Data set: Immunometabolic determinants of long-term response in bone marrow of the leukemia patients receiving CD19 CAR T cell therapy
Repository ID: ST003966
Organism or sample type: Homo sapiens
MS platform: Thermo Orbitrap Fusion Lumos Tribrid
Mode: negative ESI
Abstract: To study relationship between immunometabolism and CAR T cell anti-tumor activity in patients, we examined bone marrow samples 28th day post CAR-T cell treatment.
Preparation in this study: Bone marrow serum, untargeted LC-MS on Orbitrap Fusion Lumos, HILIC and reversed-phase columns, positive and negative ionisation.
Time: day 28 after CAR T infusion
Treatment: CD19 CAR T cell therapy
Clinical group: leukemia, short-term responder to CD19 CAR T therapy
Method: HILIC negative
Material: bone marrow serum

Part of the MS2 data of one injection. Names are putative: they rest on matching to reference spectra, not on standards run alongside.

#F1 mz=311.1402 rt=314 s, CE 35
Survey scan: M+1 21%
strong (>30%): 68.9956 71.0249 [C2H3N2O-] 91.0551 [C7H7-] 112.9854 147.0450 [C9H7O2- (loss of C9H12N2O)] 164.0715 [C9H10NO2- (loss of C9H9NO)] 175.0876 [C10H11N2O- (loss of C8H8O2)] 311.1402 [precursor]
medium (5-30%): 118.0660 [C8H8N- (loss of C10H11NO3)] 146.0610 [C9H8NO- (loss of C9H11NO2)] 163.0876 [C9H11N2O- (loss of C9H8O2)] 183.0120 184.0199
weak (<5%): 59.0137 72.0089 [C2H2NO2-] 103.0552 147.0662 250.1240
What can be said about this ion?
Phe-Phe, NC(Cc1ccccc1)C(=O)NC(Cc1ccccc1)C(=O)O or a close isomer (C18H20N2O3, [M-H]-). Class: Carboxylic acids and derivatives. Estimated probability 0.96.
Possible structures for C18H20N2O3 [M-H]- (probability): Phe-Phe, NC(Cc1ccccc1)C(=O)NC(Cc1ccccc1)C(=O)O 0.47 | none of these 0.53

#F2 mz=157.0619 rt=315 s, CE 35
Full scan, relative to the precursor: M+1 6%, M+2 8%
strong (>30%): 59.0134 [C2H3O2- (loss of C4H6N2O)] 109.0402 [C5H5N2O- (loss of CH4O2)]
medium (5-30%): 40.0189 [C2H2N- (loss of C4H7NO3)] 41.9981 [CNO- (loss of C5H9NO2)] 67.0298 [C3H3N2- (loss of C3H6O3)] 81.0454 [C4H5N2- (loss of C2H4O3)] 97.0402 [C4H5N2O- (loss of C2H4O2)] 114.9334 157.0612 [precursor]
weak (<5%): 58.0056 61.0177 97.9310 107.0246 [C5H3N2O- (loss of CH6O2)]
What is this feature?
Likely formula C6H10N2O3 ([M-H]-, ion C6H9N2O3-). Estimated probability 0.99.
Possible structures for C6H10N2O3 [M-H]- (probability): 1-(1H-imidazol-4-yl)propane-1,2,3-triol, OCC(O)C(O)c1c[nH]cn1 0.48 | 1-(1H-pyrazol-4-yl)propane-1,2,3-triol, OCC(O)C(O)c1cn[nH]c1 0.04 | none of these 0.48

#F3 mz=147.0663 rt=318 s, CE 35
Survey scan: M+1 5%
strong (>30%): 43.0185 [C2H3O- (loss of C4H8O3)] 57.9753 71.0135 [C3H3O2- (loss of C3H8O2)] 73.0291 [C3H5O2- (loss of C3H6O2)] 89.0240 [C3H5O3- (loss of C3H6O)] 147.0657 [precursor]
medium (5-30%): 41.0029 [C2HO- (loss of C4H10O3)] 44.9978 [CHO2- (loss of C5H10O2)] 45.0342 [C2H5O- (loss of C4H6O3)] 57.0342 [C3H5O- (loss of C3H6O3)] 59.0134 [C2H3O2- (loss of C4H8O2)] 71.0499 [C4H7O- (loss of C2H4O3)] 87.0083 [C3H3O3- (loss of C3H8O)]
weak (<5%): 41.9982 43.9978 46.9958 48.9828 75.0447 [C3H7O2- (loss of C3H4O2)] 87.8720 95.0054 99.0446 132.0631
Identity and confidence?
Composition C6H11O4-; not identified further. Estimated probability 1.00.

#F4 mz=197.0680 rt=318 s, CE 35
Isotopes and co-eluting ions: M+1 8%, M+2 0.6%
strong (>30%): 41.9981 [CNO- cyanate] 72.0451 [C3H6NO- (loss of C4H3N3O2)] 98.0355 [C3H4N3O- (loss of C4H5NO2)]
medium (5-30%): 59.0134 85.0403 [C3H5N2O- (loss of C4H4N2O2)] 127.0508 [C5H7N2O2- (loss of C2H2N2O)] 140.0460 [C5H6N3O2- (piece *c1c(N)[nH]c(=O)n(C)c1=O)]
weak (<5%): 154.0616 [C6H8N3O2- (loss of HNCO)] 197.0673 [precursor]
What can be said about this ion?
C7H10N4O3, seen as [M-H]-. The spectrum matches 5-Acetylamino-6-amino-3-methyluracil, CC(=O)Nc1c(N)[nH]c(=O)n(C)c1=O (MSI level 2).

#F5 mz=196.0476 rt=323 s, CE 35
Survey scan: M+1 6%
strong (>30%): 41.9981 [CNO- (loss of C5H6N4O2)]
medium (5-30%): 83.0247 [C3H3N2O- (loss of C3H3N3O2)]
weak (<5%): 69.0090 110.0355 153.0412
What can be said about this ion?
Best ion formula, uncertain: C6H6N5O3-. Estimated probability 0.57.

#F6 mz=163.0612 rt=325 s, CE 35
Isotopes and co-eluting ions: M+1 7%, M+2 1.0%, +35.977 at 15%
strong (>30%): 55.0185 [C3H3O- (loss of C3H8O4)] 57.0342 [C3H5O- (loss of C3H6O4)] 59.0134 [C2H3O2- (loss of C4H8O3)] 71.0134 [C3H3O2- (loss of C3H8O3)] 101.0239 [C4H5O3- (loss of C2H6O2)]
medium (5-30%): 41.0029 [C2HO- (loss of C4H10O4)] 43.0185 [C2H3O- (loss of C4H8O4)] 44.9978 [CHO2- (loss of C5H10O3)] 69.0342 [C4H5O- (loss of C2H6O4)] 73.0291 [C3H5O2- (loss of C3H6O3)] 83.0134 [C4H3O2- (loss of C2H8O3)] 85.0290 [C4H5O2- (loss of C2H6O3)] 113.0239 [C5H5O3- (loss of CH6O2)] 119.0861 163.0605 [precursor]
weak (<5%): 97.0290 [C5H5O2- (loss of CH6O3)] 118.9921 131.0344
What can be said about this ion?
Composition C6H11O5-; not identified further. Estimated probability 1.00.

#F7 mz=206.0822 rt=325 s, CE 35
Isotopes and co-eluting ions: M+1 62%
strong (>30%): 41.9981 [CNO- cyanate]
medium (5-30%): 58.0294 [C2H4NO- (loss of C9H8O2)] 70.0294 [C3H4NO- (loss of C8H8O2)] 91.0548 [C7H7- (piece *Cc1ccccc1)] 147.0445 [C9H7O2- (piece *C(Cc1ccccc1)C(=O)O)] 164.0710
weak (<5%): 59.0135 72.0087 [C2H2NO2- (loss of C9H10O)]
What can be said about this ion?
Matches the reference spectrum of N-acetylphenylalanine. Formula C11H13NO3, ion [M-H]-, structure CC(=O)NC(Cc1ccccc1)C(=O)O.

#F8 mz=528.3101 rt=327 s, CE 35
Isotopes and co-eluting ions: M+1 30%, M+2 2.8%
strong (>30%): 303.2321 [C20H31O2-]
medium (5-30%): 78.9587 [O3P-] 168.0425 [C4H11NO4P-] 224.0686 [C7H15NO5P-] 242.0791 [C7H17NO6P-] 259.2422 [C19H31-] 528.3083 [precursor]
weak (<5%): 152.9953 [C3H6O5P-] 205.1954 304.2354
What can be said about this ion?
Composition C27H47NO7P-; not identified further. Estimated probability 1.00.

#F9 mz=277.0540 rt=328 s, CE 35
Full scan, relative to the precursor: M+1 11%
strong (>30%): 68.9953 [CF3-] 112.9850 [C2F3O2- (loss of C6H12O5)]
medium (5-30%): 130.0867
weak (<5%): 141.1027
What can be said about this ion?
Likely formula C6H12O5 ([M+CF3COO]-, ion C8H12F3O7-). This ion alone may not settle the call. Estimated probability 0.93.

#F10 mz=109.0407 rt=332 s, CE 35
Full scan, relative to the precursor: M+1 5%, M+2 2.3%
strong (>30%): 68.0138 [C3H2NO- (loss of C2H3N)] 81.0454 [C4H5N2- (loss of CO)] 109.0402 [precursor]
medium (5-30%): 40.0188 [C2H2N- (loss of C3H3NO)] 50.0032 [C3N- (loss of C2H5NO)] 52.0188 [C3H2N- (loss of C2H3NO)] 79.0298 [C4H3N2- (loss of CH2O)] 80.0376 [C4H4N2-•] 97.0402 107.0245
weak (<5%): 54.0345 55.0187 65.0142 67.0298
Identity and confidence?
Composition C5H5N2O-; not identified further. Class: Azoles. Estimated probability 1.00.

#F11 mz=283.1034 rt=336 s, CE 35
strong (>30%): 103.0396 [C4H7O3- (loss of C6H12O6)]
medium (5-30%): 57.0342 [C3H5O-] 59.0134 [C2H3O2-]
weak (<5%): 71.0135 [C3H3O2-] 89.0241 101.0240
Annotation?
Composition C10H19O9-; not identified further. Estimated probability 0.99.

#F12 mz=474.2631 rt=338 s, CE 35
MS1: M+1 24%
strong (>30%): 277.2168 [C18H29O2- (loss of C5H12NO5P)]
medium (5-30%): 78.9587 [O3P-] 140.0115 [C2H7NO4P-] 196.0376 [C5H11NO5P-] 244.9754 474.2628 [precursor]
weak (<5%): 59.0136 142.9437 152.9953 184.9545 214.0480 [C5H13NO6P-] 278.2200
Annotation?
lysophosphatidylethanolamine; LPE 18:3; C23H42NO7P; [M-H]-.

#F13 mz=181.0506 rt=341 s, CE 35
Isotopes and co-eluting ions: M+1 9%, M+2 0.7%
strong (>30%): 59.0134 [C2H3O2- (loss of C7H6O2)] 119.0496 [C8H7O- (loss of CH2O3)] 121.0289 [C7H5O2- (loss of C2H4O2)]
medium (5-30%): 41.9981 93.0340 [C6H5O- (loss of C3H4O3)]
weak (<5%): 41.0028 [C2HO- (loss of C7H8O3)] 92.0264
What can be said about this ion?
Composition C9H9O4-; not identified further. Estimated probability 1.00.

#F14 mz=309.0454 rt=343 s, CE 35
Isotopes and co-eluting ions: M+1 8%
strong (>30%): 68.9953 [CF3-] 112.9850 [C2F3O2- (loss of C7H8N4O3)] 180.0282 195.0516
medium (5-30%): 61.9879 103.0396 [C4H7O3-] 110.0354 [C4H4N3O- (loss of C5H4F3NO4)] 137.0224 152.0837
weak (<5%): 96.9598 116.9281 209.1541 224.0780
Best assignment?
Composition C9H8F3N4O5-; not identified further. Class: Imidazopyrimidines. This ion alone may not settle the call. Estimated probability 0.98.

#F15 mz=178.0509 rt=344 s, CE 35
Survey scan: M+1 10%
strong (>30%): 134.0605 [C8H8NO- (loss of CO2)]
medium (5-30%): 56.0138 [C2H2NO- (loss of C7H6O2)] 132.0449 [C8H6NO- (loss of CH2O2)] 178.0503 [precursor]
weak (<5%): 41.9981
Annotation?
Composition C9H8NO3-; not identified further. Estimated probability 1.00.

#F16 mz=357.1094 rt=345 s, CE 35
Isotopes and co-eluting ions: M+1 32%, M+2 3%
strong (>30%): 134.0605 [C8H8NO-] 178.0502 [C9H8NO3- (loss of C9H9NO3)]
What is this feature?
Composition C18H17N2O6-; not identified further. Estimated probability 0.98.

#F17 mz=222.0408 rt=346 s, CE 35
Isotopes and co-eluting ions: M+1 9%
strong (>30%): 59.0134 [C2H3O2- (loss of C8H5NO3)]
medium (5-30%): 91.0185 109.0290 [C6H5O2- (loss of C4H3NO3)]
weak (<5%): 65.0029 178.0500 [C9H8NO3- (loss of CO2)]
Best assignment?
Likely formula C10H9NO5 ([M-H]-, ion C10H8NO5-). Estimated probability 0.90.
Possible structures for C10H9NO5 [M-H]- (probability): O=C(O)CNC(=O)c1ccc2c(c1)OCO2 0.32 | none of these 0.68

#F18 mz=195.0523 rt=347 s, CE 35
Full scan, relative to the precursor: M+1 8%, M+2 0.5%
strong (>30%): 41.9982 [CNO- (loss of C6H7N3O2)] 110.0358 [C4H4N3O- (loss of C3H3NO2)] 137.0229 180.0287 [C6H4N4O3-•] 195.0522 [precursor]
medium (5-30%): 59.0136 [C2H3O2- (loss of C5H4N4O)] 68.9956 136.0389
weak (<5%): 67.0300 121.0153 123.0073
Annotation?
Composition C7H7N4O3-; not identified further. Estimated probability 1.00.

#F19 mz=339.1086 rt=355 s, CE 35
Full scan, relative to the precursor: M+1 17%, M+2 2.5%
strong (>30%): 59.0134 [C2H3O2-] 71.0134 [C3H3O2-] 85.0290 [C4H5O2-] 99.0083 [C4H3O3-] 113.0239 [C5H5O3-] 148.0523 [C9H8O2-•] 163.0758 [C10H11O2- (loss of C6H8O6)]
medium (5-30%): 57.0342 [C3H5O-] 75.0083 [C2H3O3-] 87.0083 [C3H3O3-] 89.0240 [C3H5O3-] 95.0134 [C5H3O2-] 115.0031 [C4H3O4-] 117.0188 [C4H5O4-] 129.0187 [C5H5O4-] 175.0240 [C6H7O6- (loss of C10H12O2)]
weak (<5%): 55.0185 67.0185 72.9927 [C2HO3-] 73.0291 103.0032 [C3H3O4-] 111.0082
What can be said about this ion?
Likely formula C16H20O8 ([M-H]-, ion C16H19O8-). Class: Organooxygen compounds. Estimated probability 0.97.

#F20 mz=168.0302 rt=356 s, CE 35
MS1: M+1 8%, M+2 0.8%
strong (>30%): 41.0029 [C2HO- (loss of C5H5NO3)] 67.0185 [C4H3O- (piece *c1ccco1)]
medium (5-30%): 41.9981 49.0079 [C4H- (loss of C3H5NO4)] 66.0107 [C4H2O-•] 68.0138 [C3H2NO- (loss of C4H4O3)] 69.0342 [C4H5O- (loss of C3HNO3)] 95.0134 [C5H3O2- (piece *C(=O)c1ccco1)] 124.0398 [C6H6NO2- (loss of CO2)] 132.8672 168.0293 [precursor]
weak (<5%): 93.9736
Identity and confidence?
[M-H]-, C7H7NO4, C(=O)(O)CNC(=O)c1ccco1, N-(2-furoyl)glycine [level 2]

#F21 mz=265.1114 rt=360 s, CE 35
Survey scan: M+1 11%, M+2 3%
strong (>30%): 80.9648 [HO3S- (loss of C11H20O2)]
weak (<5%): 71.0135
Annotation?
Composition C11H21O5S-; not identified further. Estimated probability 0.93.

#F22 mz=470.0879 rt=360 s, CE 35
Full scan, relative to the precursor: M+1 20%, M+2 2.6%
strong (>30%): 198.0222 [C8H8NO3S-] 294.0545 [C12H12N3O4S- (loss of C6H8O6)]
medium (5-30%): 113.0239 [C5H5O3-] 134.0605 [C8H8NO-]
weak (<5%): 59.0134 85.0291 [C4H5O2-] 175.0241
Identity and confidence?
Likely formula C18H21N3O10S ([M-H]-, ion C18H20N3O10S-). Estimated probability 0.99.
Possible structures for C18H21N3O10S [M-H]- (probability): CC(=O)Nc1ccc(S(=O)(=O)N(c2cc(C)on2)C2OC(C(=O)O)C(O)C(O)C2O)cc1 (in silico) 0.12 | none of these 0.88

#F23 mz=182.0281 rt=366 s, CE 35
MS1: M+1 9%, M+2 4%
strong (>30%): 58.0294 [C2H4NO- (loss of C6H4OS)] 139.0091 [C6H5NOS-•] 140.0169 [C6H6NOS- (loss of C2H2O)] 182.0273 [precursor]
medium (5-30%): 41.9981 [CNO- (loss of C7H8OS)] 78.0345 [C5H4N- (loss of C3H4O2S)] 123.9982 [C6H4OS-•] 134.0242 [C7H4NO2- (loss of CH4S)] 138.0013 [C6H4NOS- (loss of C2H4O)]
weak (<5%): 41.0029 [C2HO- (loss of C6H7NOS)] 50.0032 [C3N- (loss of C5H8O2S)] 56.9800 [C2HS- (loss of C6H7NO2)] 69.0342 [C4H5O- (loss of C4H3NOS)] 80.0502 [C5H6N- (loss of C3H2O2S)] 94.0294 [C5H4NO- (loss of C3H4OS)] 94.9956 106.0293 [C6H4NO- (loss of C2H4OS)] 107.0371 113.0061 122.9904 149.0476 150.0553 [C8H8NO2- (loss of S)]
Which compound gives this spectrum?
Composition C8H8NO2S-; not identified further. Possibly formed in the source. Estimated probability 1.00.

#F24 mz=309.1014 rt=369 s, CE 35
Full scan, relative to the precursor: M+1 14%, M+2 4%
strong (>30%): 80.9648 [HO3S-]
weak (<5%): 71.0135
Identity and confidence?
Likely formula C12H22O7S ([M-H]-, ion C12H21O7S-). Class: Fatty Acyls. Estimated probability 1.00.

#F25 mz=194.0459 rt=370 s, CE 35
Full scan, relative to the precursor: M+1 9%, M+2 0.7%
strong (>30%): 93.0341 [C6H5O- (loss of C3H3NO3)] 150.0554 [C8H8NO2- (loss of CO2)]
medium (5-30%): 92.0263 [C6H4O-•]
weak (<5%): 65.0392 [C5H5- (loss of C4H3NO4)] 121.0289 [C7H5O2- (loss of C2H3NO2)] 194.0451 [precursor]
Best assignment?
Putatively m-Hydroxyhippuric acid (C9H9NO4, [M-H]-): O=C(O)CNC(=O)c1cccc(O)c1 The spectrum does not separate it from Salicyluric acid (O=C(O)CNC(=O)c1ccccc1O).
